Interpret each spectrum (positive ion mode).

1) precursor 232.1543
high (over 30%): 173.0806 [C8H13O4+ (C3H9N lost)]	85.0281 [C4H5O2+]
mid (5 to 30%): 195.8785	93.8581	54.9569	54.9451	54.9332	54.9183	54.9155	54.9054	54.9024	54.8983	54.8948	54.8923
Best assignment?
Composition C11H22NO4+; not identified further. Likely class: Fatty Acyls. tR 3.0 min.

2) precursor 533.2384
high (over 30%): 516.2116 [C21H34N5O8S+ (NH3 lost)]	436.1854 [C16H30N5O7S+ (C5H7NO lost)]	402.1440 [C15H24N5O6S+]	288.1010
mid (5 to 30%): 515.2273 [C21H35N6O7S+ (H2O lost)]	498.2028	488.2179 [C20H34N5O7S+ (CH3NO lost)]	412.2172 [C18H30N5O6+]	384.1333 [C15H22N5O5S+]	341.0641	326.1343 [C14H20N3O6+]	281.1250 [C14H19NO5+•]	270.2155	246.1441 [C10H20N3O4+]
What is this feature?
Ion C21H37N6O8S+, likely [M+H]+ of C21H36N6O8S; structure open. Likely class: Polypeptides. tR 2.5 min.

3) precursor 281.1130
high (over 30%): 264.0862 [C13H14NO5+ (NH3 lost)]	263.1022 [C13H15N2O4+ (H2O lost)]	130.0495 [C5H8NO3+]
mid (5 to 30%): 129.0655 [C5H9N2O2+]
low (up to 5%): 152.0703 [C8H10NO2+]	147.0760 [C5H11N2O3+]
Annotation?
Ion C13H17N2O5+, likely [M+H]+ of C13H16N2O5; structure open. Likely class: Carboxylic acids and derivatives. tR 3.5 min.

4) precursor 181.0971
high (over 30%): 153.1020 [C8H13N2O+ (CO lost)]	125.0706 [C6H9N2O+ (C3H4O lost)]
mid (5 to 30%): 163.0864 [C9H11N2O+ (H2O lost)]	153.0544	149.0230	70.0648 [C4H8N+]	54.9263	54.9031	54.8979
low (up to 5%): 124.0502	54.9647	54.9530	54.9128	54.9100
What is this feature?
Composition C9H13N2O2+; not identified further. tR 2.0 min.

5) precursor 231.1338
high (over 30%): 214.1068 [C10H16NO4+ (NH3 lost)]	213.1228 [C10H17N2O3+ (H2O lost)]	147.0759 [C5H11N2O3+ (C5H8O lost)]	130.0494 [C5H8NO3+]	129.0654 [C5H9N2O2+]
mid (5 to 30%): 54.9804	54.9571	54.9524	54.9466	54.9261	54.9225	54.9123	54.9080	54.9027
What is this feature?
Ion C10H19N2O4+, likely [M+H]+ of C10H18N2O4; structure open. Likely class: Carboxylic acids and derivatives. tR 3.8 min.

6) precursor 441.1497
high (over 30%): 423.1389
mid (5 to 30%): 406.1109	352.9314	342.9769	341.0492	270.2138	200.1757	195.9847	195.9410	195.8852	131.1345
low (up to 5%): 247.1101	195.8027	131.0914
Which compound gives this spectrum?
Unknown. tR 4.4 min.

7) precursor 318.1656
high (over 30%): 300.1550 [C13H22N3O5+ (H2O lost)]	187.0711 [C7H11N2O4+]	159.0762 [C6H11N2O3+]
mid (5 to 30%): 282.1449 [C13H20N3O4+ (2 H2O lost)]	272.1604 [C12H22N3O4+ (CH2O2 lost)]	255.1334 [C12H19N2O4+ (CH5NO2 lost)]	201.1228 [C9H17N2O3+]	132.1017 [C6H14NO2+]
low (up to 5%): 270.1913	254.1505	120.0849
Which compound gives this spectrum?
Ion C13H24N3O6+, likely [M+H]+ of C13H23N3O6; structure open. tR 4.0 min.

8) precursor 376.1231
high (over 30%): 323.0757 [C15H15O8+ (2 H2O + NH3 lost)]	200.0914 [C9H14NO4+]	183.0648 [C9H11O4+]	137.0594 [C8H9O2+]
mid (5 to 30%): 341.0844	341.0496	295.0802 [C14H15O7+ (CH7NO3 lost)]	261.0755 [C14H13O5+]	249.0758 [C13H13O5+]	245.0754	225.0755 [C11H13O5+]	215.1381	207.0647 [C11H11O4+]	93.8914
What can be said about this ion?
Composition C15H22NO10+; not identified further. Likely class: Organooxygen compounds. tR 3.9 min.

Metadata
Sample origin: Homo sapiens
Mass spectrometer: LTQ Orbitrap
Method: positive ionization, DDA, LTQ Orbitrap
Time: 0 min
Treatment: blueberry (Vaccinium corymbosum) supplement
Material: urine
Study: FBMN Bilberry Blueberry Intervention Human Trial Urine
